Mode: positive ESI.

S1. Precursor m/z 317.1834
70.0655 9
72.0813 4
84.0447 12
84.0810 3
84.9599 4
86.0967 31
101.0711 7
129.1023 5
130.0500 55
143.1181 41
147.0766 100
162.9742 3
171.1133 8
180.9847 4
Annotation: C13H25N4O5+; most likely C13H24N4O5 as [M+H]+. No structure assigned. (p = 1.00). Observed at 57 s.
Chance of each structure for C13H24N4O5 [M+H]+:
- Gly-Leu-Gln, CC(C)CC(NC(=O)CN)C(=O)NC(CCC(N)=O)C(=O)O: 0.17
- Gly-Ile-Gln, CCC(C)C(NC(=O)CN)C(=O)NC(CCC(N)=O)C(=O)O: 0.12
- something else: 0.71
Peak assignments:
- 70.0655 = C4H8N+
- 72.0813 = C4H10N+
- 84.0447 = C4H6NO+
- 86.0967 = C5H12N+
- 101.0711 = C4H9N2O+
- 129.1023 = C6H13N2O+
- 130.0500 = C5H8NO3+
- 143.1181 = C7H15N2O+
- 147.0766 = C5H11N2O3+
- 171.1133 = C8H15N2O2+

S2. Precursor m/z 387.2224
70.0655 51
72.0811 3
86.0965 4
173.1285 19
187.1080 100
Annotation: C17H31N4O6+; most likely C17H30N4O6 as [M+H]+. No structure assigned. (p = 0.99). Observed at 62 s.
Chance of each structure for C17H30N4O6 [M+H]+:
- CC(NC(=O)C1CCCN1C(=O)C(NC(=O)C(N)C(C)O)C(C)C)C(=O)O (in silico): 0.21
- something else: 0.79
Peak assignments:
- 70.0655 = C4H8N+
- 173.1285 = C8H17N2O2+
- 187.1080 = C8H15N2O3+

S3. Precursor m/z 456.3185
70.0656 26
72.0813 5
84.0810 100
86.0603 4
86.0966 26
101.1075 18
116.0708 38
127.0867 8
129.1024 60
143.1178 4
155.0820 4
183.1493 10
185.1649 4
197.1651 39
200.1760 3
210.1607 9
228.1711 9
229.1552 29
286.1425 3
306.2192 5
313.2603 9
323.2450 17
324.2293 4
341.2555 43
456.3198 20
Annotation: C22H42N5O5+; most likely C22H41N5O5 as [M+H]+. No structure assigned. (p = 0.99). Observed at 77 s.
Chance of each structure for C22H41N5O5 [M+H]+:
- CC(C)CC(NC(=O)C(NC(=O)C(N)CCCCN)C(C)C)C(=O)N1CCCC1C(=O)O (in silico): 0.07
- CCC(C)C(NC(=O)C(NC(=O)C(N)CCCCN)C(C)C)C(=O)N1CCCC1C(=O)O (in silico): 0.06
- something else: 0.87
Peak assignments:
- 70.0656 = C4H8N+
- 72.0813 = C4H10N+
- 84.0810 = C5H10N+
- 86.0603 = C4H8NO+
- 86.0966 = C5H12N+
- 101.1075 = C5H13N2+
- 116.0708 = C5H10NO2+
- 127.0867 = C6H11N2O+
- 129.1024 = C6H13N2O+
- 183.1493 = C10H19N2O+
- 185.1649 = C10H21N2O+
- 197.1651 = C11H21N2O+
- 210.1607 = C11H20N3O+
- 228.1711 = C11H22N3O2+
- 229.1552 = C11H21N2O3+
- 313.2603 = C16H33N4O2+
- 323.2450 = C17H31N4O2+
- 324.2293 = C17H30N3O3+
- 341.2555 = C17H33N4O3+
- 456.3198 = precursor

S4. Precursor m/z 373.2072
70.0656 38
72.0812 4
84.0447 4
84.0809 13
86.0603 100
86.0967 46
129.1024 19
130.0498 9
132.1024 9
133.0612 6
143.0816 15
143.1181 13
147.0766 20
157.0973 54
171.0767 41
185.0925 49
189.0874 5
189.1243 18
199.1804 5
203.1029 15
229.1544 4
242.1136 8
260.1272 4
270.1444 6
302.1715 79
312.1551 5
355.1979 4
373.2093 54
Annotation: C16H29N4O6+; most likely C16H28N4O6 as [M+H]+. No structure assigned. Class: Carboxylic acids and derivatives. (p = 0.97). Observed at 85 s.
Chance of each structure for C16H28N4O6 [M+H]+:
- CC(C)CC(NC(=O)CNC(=O)C1CC(O)CN1C(=O)C(C)N)C(=O)O (in silico): 0.09
- CCC(C)C(NC(=O)CNC(=O)C1CC(O)CN1C(=O)C(C)N)C(=O)O (in silico): 0.03
- something else: 0.88
Peak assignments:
- 70.0656 = C4H8N+
- 84.0447 = C4H6NO+
- 84.0809 = C5H10N+
- 86.0603 = C4H8NO+
- 86.0967 = C5H12N+
- 129.1024 = C6H13N2O+
- 130.0498 = C5H8NO3+
- 132.1024 = C6H14NO2+
- 133.0612 = C4H9N2O3+
- 143.0816 = C6H11N2O2+
- 143.1181 = C7H15N2O+
- 147.0766 = C5H11N2O3+
- 157.0973 = C7H13N2O2+
- 171.0767 = C7H11N2O3+
- 185.0925 = C8H13N2O3+
- 189.0874 = C7H13N2O4+
- 189.1243 = C8H17N2O3+
- 199.1804 = C11H23N2O+
- 203.1029 = C8H15N2O4+
- 229.1544 = C11H21N2O3+
- 242.1136 = C10H16N3O4+
- 270.1444 = C12H20N3O4+
- 302.1715 = C13H24N3O5+ (loss of C3H5NO)
- 312.1551 = C14H22N3O5+ (loss of C2H7NO)
- 373.2093 = precursor

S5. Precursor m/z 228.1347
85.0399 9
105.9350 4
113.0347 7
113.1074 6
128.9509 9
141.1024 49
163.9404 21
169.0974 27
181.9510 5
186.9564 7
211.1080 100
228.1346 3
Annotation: C10H18N3O3+; most likely C10H17N3O3 as [M+H]+. No structure assigned. (p = 0.87). Observed at 88 s.
Chance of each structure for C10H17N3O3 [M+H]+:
- Cordycedipeptide A, CCC(C)C1NC(=O)C(CC(N)=O)NC1=O: 0.39
- CC(C)CC1NC(=O)C(CC(N)=O)NC1=O: 0.20
- something else: 0.41
Peak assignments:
- 85.0399 = C3H5N2O+
- 113.0347 = C4H5N2O2+
- 113.1074 = C6H13N2+
- 141.1024 = C7H13N2O+ (loss of C3H5NO2)
- 169.0974 = C8H13N2O2+ (loss of C2H5NO)
- 211.1080 = C10H15N2O3+ (loss of NH3)
- 228.1346 = precursor

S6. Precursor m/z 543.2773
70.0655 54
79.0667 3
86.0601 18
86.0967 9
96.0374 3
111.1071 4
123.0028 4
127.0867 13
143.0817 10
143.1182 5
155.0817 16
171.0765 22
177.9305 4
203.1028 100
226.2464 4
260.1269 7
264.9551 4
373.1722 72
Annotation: C23H39N6O9+; most likely C23H38N6O9 as [M+H]+. No structure assigned. (p = 0.96). Observed at 92 s.
Peak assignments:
- 70.0655 = C4H8N+
- 86.0601 = C4H8NO+
- 86.0967 = C5H12N+
- 127.0867 = C6H11N2O+
- 143.0817 = C6H11N2O2+
- 143.1182 = C7H15N2O+
- 155.0817 = C7H11N2O2+
- 171.0765 = C7H11N2O3+
- 203.1028 = C8H15N2O4+
- 373.1722 = C15H25N4O7+

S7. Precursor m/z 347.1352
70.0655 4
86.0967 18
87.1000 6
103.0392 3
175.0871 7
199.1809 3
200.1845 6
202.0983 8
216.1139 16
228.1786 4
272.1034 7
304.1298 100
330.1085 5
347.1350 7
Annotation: Composition C16H19N4O5+; not identified further. (p = 0.99). Observed at 93 s.
Peak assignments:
- 86.0967 = C5H12N+
- 175.0871 = C10H11N2O+
- 202.0983 = C11H12N3O+
- 216.1139 = C12H14N3O+
- 272.1034 = C14H14N3O3+ (loss of C2H5NO2)
- 304.1298 = C15H18N3O4+ (loss of HNCO)
- 330.1085 = C16H16N3O5+ (loss of NH3)
- 347.1350 = precursor

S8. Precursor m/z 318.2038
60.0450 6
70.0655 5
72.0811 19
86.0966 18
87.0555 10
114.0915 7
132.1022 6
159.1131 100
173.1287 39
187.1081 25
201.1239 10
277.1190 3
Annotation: C14H28N3O5+; most likely C14H27N3O5 as [M+H]+. No structure assigned. Class: Carboxylic acids and derivatives. (p = 0.97). Observed at 114 s.
Chance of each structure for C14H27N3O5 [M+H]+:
- Ser-Val-Leu, CC(C)CC(NC(=O)C(NC(=O)C(N)CO)C(C)C)C(=O)O: 0.15
- Ser-Val-Ile, CCC(C)C(NC(=O)C(NC(=O)C(N)CO)C(C)C)C(=O)O: 0.12
- something else: 0.73
Peak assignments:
- 60.0450 = C2H6NO+
- 70.0655 = C4H8N+
- 72.0811 = C4H10N+
- 86.0966 = C5H12N+
- 87.0555 = C3H7N2O+
- 114.0915 = C6H12NO+
- 132.1022 = C6H14NO2+
- 159.1131 = C7H15N2O2+
- 173.1287 = C8H17N2O2+
- 187.1081 = C8H15N2O3+
- 201.1239 = C9H17N2O3+

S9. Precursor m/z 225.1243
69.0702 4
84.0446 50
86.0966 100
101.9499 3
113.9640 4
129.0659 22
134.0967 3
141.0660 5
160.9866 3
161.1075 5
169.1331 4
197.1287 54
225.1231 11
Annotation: Composition C11H17N2O3+; not identified further. (p = 1.00). Observed at 118 s.
Chance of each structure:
- Pyroglutamylleucine, CC(C)CC(NC(=O)C1CCC(=O)N1)C(=O)O as [M+H-H2O]+: 0.14
- CC(C)CC1NC(=O)C(CCC(=O)O)NC1=O as [M+H-H2O]+: 0.13
- CC(C)CC1NC(=O)C2CC(=O)CN2C1=O as [M+H]+ (in silico): 0.03
- something else: 0.70
Peak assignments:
- 84.0446 = C4H6NO+
- 86.0966 = C5H12N+
- 129.0659 = C5H9N2O2+ (loss of C6H8O)
- 141.0660 = C6H9N2O2+ (loss of C5H8O)
- 161.1075 = C10H13N2+ (loss of CH2O2 + H2O)
- 169.1331 = C9H17N2O+ (loss of C2O2)
- 197.1287 = C10H17N2O2+ (loss of CO)
- 225.1231 = precursor

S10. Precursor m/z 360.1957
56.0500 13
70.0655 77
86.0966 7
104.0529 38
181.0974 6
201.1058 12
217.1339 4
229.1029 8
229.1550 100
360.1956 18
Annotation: Composition C16H30N3O4S+; not identified further. Class: Carboxylic acids and derivatives. (p = 0.90). Observed at 209 s.
Peak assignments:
- 56.0500 = C3H6N+
- 70.0655 = C4H8N+
- 86.0966 = C5H12N+
- 104.0529 = C4H10NS+
- 181.0974 = C9H13N2O2+
- 201.1058 = C9H17N2OS+
- 229.1550 = C11H21N2O3+
- 360.1956 = precursor

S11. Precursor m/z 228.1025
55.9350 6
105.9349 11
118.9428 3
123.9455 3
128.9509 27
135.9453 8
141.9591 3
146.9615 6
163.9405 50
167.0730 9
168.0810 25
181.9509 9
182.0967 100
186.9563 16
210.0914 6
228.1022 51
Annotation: Composition C14H14NO2+; not identified further. Another ion of the same compound would help confirm this. (p = 0.91). Observed at 238 s.
Peak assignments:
- 168.0810 = C12H10N+ (loss of C2H4O2)
- 182.0967 = C13H12N+ (loss of CH2O2)
- 210.0914 = C14H12NO+ (loss of H2O)
- 228.1022 = precursor

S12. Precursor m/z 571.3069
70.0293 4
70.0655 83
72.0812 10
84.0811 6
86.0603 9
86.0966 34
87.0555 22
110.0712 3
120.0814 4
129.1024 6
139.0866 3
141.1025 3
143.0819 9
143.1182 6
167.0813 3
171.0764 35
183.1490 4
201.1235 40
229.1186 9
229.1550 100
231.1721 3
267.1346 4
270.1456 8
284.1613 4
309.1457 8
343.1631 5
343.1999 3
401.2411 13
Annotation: C25H43N6O9+; most likely C25H42N6O9 as [M+H]+. No structure assigned. (p = 0.95). Observed at 283 s.
Peak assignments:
- 70.0293 = C3H4NO+
- 70.0655 = C4H8N+
- 72.0812 = C4H10N+
- 84.0811 = C5H10N+
- 86.0603 = C4H8NO+
- 86.0966 = C5H12N+
- 87.0555 = C3H7N2O+
- 129.1024 = C6H13N2O+
- 143.0819 = C6H11N2O2+
- 143.1182 = C7H15N2O+
- 171.0764 = C7H11N2O3+
- 201.1235 = C9H17N2O3+
- 229.1186 = C10H17N2O4+
- 229.1550 = C11H21N2O3+
- 267.1346 = C13H19N2O4+
- 270.1456 = C12H20N3O4+
- 284.1613 = C13H22N3O4+

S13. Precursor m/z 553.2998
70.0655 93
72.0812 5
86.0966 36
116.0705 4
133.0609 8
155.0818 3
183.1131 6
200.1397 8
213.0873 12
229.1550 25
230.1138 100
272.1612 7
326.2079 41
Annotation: Composition C25H41N6O8+; not identified further. Another ion of the same compound would help confirm this. (p = 0.91). Observed at 287 s.
Peak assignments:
- 70.0655 = C4H8N+
- 72.0812 = C4H10N+
- 86.0966 = C5H12N+
- 116.0705 = C5H10NO2+
- 133.0609 = C4H9N2O3+
- 183.1131 = C9H15N2O2+
- 200.1397 = C9H18N3O2+
- 213.0873 = C9H13N2O4+
- 229.1550 = C11H21N2O3+
- 230.1138 = C9H16N3O4+
- 272.1612 = C12H22N3O4+
- 326.2079 = C16H28N3O4+

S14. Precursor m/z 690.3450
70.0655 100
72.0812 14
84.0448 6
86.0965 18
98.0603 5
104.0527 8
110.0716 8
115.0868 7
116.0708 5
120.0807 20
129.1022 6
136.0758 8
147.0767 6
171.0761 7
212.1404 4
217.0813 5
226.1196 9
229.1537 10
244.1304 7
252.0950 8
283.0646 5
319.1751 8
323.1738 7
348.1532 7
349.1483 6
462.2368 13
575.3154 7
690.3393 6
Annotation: C30H49N7NaO10+; most likely C30H49N7O10 as [M+Na]+. No structure assigned. Another ion of the same compound would help confirm this. (p = 0.93). Observed at 292 s.
Peak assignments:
- 70.0655 = C4H8N+
- 72.0812 = C4H10N+
- 84.0448 = C4H6NO+
- 86.0965 = C5H12N+
- 98.0603 = C5H8NO+
- 110.0716 = C5H8N3+
- 115.0868 = C5H11N2O+
- 116.0708 = C5H10NO2+
- 120.0807 = C8H10N+
- 129.1022 = C6H13N2O+
- 136.0758 = C8H10NO+
- 147.0767 = C5H11N2O3+
- 171.0761 = C7H11N2O3+
- 323.1738 = C18H24N2NaO2+
- 348.1532 = C15H23N3NaO5+
- 575.3154 = C26H44N6NaO7+
- 690.3393 = precursor

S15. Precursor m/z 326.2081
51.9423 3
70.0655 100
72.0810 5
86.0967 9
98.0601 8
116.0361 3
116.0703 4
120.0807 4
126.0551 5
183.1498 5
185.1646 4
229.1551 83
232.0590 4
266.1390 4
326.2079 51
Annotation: Composition C16H28N3O4+; not identified further. (p = 1.00). Observed at 334 s.
Peak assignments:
- 70.0655 = C4H8N+
- 72.0810 = C4H10N+
- 86.0967 = C5H12N+
- 98.0601 = C5H8NO+
- 116.0703 = C5H10NO2+
- 120.0807 = C8H10N+
- 126.0551 = C6H8NO2+
- 183.1498 = C10H19N2O+
- 229.1551 = C11H21N2O3+ (loss of C5H7NO)
- 266.1390 = C14H20NO4+ (loss of C2H8N2)
- 326.2079 = precursor

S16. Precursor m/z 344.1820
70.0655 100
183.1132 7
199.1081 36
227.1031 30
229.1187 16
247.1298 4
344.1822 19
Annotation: Composition C15H26N3O6+; not identified further. (p = 1.00). Observed at 378 s.
Peak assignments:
- 70.0655 = C4H8N+
- 183.1132 = C9H15N2O2+
- 199.1081 = C9H15N2O3+
- 227.1031 = C10H15N2O4+
- 229.1187 = C10H17N2O4+
- 344.1822 = precursor

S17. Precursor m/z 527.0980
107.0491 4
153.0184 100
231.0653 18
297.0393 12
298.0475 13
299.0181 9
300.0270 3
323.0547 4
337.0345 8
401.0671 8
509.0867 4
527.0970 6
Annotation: C29H19O10+; most likely C29H18O10 as [M+H]+. No structure assigned. (p = 0.84). Observed at 539 s.
Peak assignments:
- 153.0184 = C7H5O4+
- 231.0653 = C13H11O4+
- 297.0393 = C16H9O6+
- 298.0475 = C16H10O6+•
- 323.0547 = C18H11O6+
- 401.0671 = C23H13O7+
- 527.0970 = precursor

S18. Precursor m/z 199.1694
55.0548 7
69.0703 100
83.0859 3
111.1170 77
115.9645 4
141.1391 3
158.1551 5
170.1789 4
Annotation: Composition C12H23O2+; not identified further. (p = 1.00). Observed at 693 s.
Chance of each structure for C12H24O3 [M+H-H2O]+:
- CC(C)C(=O)OCC(C)(C)C(O)C(C)C: 0.16
- something else: 0.84
Peak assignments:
- 55.0548 = C4H7+
- 69.0703 = C5H9+
- 111.1170 = C8H15+ (loss of C4H8O2)

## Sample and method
Sample origin: Eubacterium ramulus
MS platform: Q Exactive
Extract: methanol-water (1:1)
Medium: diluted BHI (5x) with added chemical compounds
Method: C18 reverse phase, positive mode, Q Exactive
Time: 120 h
Setting: anaerobic culture
Data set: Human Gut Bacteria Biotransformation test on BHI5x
